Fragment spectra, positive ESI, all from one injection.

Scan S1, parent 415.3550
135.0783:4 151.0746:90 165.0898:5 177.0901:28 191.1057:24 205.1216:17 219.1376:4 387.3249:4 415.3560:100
Ion formula C28H47O2+; adduct and structure open. Eluted at 712 s.
Peaks: 415.3560 precursor; 387.3249 C26H43O2+ (C2H4 lost); 219.1376 C14H19O2+; 205.1216 C13H17O2+; 191.1057 C12H15O2+; 177.0901 C11H13O2+; 165.0898 C10H13O2+; 151.0746 C9H11O2+

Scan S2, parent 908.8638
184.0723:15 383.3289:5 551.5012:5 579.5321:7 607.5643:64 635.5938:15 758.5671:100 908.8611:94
Level 3: TG 54:0 | C57H110O6 | [M+NH4]+. Eluted at 682 s.
Peaks: 908.8611 precursor; 635.5938 C41H79O4+; 607.5643 C39H75O4+; 579.5321 C37H71O4+; 551.5012 C35H67O4+; 383.3289 C27H43O+

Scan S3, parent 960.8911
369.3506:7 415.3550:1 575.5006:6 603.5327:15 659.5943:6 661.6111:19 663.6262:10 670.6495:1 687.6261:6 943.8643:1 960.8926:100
[M+NH4]+ of TG 58:2, C61H114O6 (rule-based lipid annotation). Eluted at 684 s.
Peaks: 960.8926 precursor; 943.8643 C61H115O6+ (NH3 lost); 687.6261 C45H83O4+; 670.6495 C45H84NO2+; 663.6262 C43H83O4+; 661.6111 C43H81O4+; 659.5943 C43H79O4+; 603.5327 C39H71O4+; 575.5006 C37H67O4+; 415.3550 C28H47O2+; 369.3506 C27H45+

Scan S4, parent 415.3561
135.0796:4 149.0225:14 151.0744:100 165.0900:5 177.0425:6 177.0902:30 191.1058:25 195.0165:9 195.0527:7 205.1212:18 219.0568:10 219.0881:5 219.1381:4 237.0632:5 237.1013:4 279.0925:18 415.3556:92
Ion formula C28H47O2+; adduct and structure open. Eluted at 683 s.
Possible structures for C28H46O2 [M+H]+ (probability): CC(C)=CCCC(C)CCCC(C)CCCC1(C)CCc2cc(O)c(C)c(C)c2O1, p=0.11; CC(C)=CCCC(C)CCCC(C)CCCC1(C)CCc2c(C)c(O)cc(C)c2O1, p=0.07; none of these, p=0.82
Peaks: 415.3556 precursor; 219.1381 C14H19O2+; 205.1212 C13H17O2+; 191.1058 C12H15O2+; 177.0902 C11H13O2+; 165.0900 C10H13O2+; 151.0744 C9H11O2+; 135.0796 C9H11O+

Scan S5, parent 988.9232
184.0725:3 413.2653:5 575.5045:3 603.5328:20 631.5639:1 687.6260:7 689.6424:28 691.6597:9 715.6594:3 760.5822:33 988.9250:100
[M+NH4]+ of TG 60:2, C63H118O6 (rule-based lipid annotation). Eluted at 703 s.
Peaks: 988.9250 precursor; 715.6594 C47H87O4+; 691.6597 C45H87O4+; 689.6424 C45H85O4+; 687.6260 C45H83O4+; 631.5639 C41H75O4+; 603.5328 C39H71O4+; 575.5045 C37H67O4+

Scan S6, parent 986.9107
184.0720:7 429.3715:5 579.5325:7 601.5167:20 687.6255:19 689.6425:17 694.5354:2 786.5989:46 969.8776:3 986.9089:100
Lipid: TG 60:3 (C63H116O6, [M+NH4]+). Eluted at 687 s.
Peaks: 986.9089 precursor; 969.8776 C63H117O6+ (NH3 lost); 689.6425 C45H85O4+; 687.6255 C45H83O4+; 601.5167 C39H69O4+; 579.5325 C37H71O4+; 429.3715 C29H49O2+

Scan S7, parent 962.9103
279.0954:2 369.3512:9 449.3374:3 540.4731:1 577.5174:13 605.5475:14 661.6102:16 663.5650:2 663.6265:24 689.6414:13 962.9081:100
[M+NH4]+ of TG 58:1, C61H116O6 (rule-based lipid annotation). Eluted at 700 s.
Peaks: 962.9081 precursor; 689.6414 C45H85O4+; 663.6265 C43H83O4+; 661.6102 C43H81O4+; 605.5475 C39H73O4+; 577.5174 C37H69O4+; 369.3512 C27H45+

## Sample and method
Source: Homo sapiens
Material: plasma
Project: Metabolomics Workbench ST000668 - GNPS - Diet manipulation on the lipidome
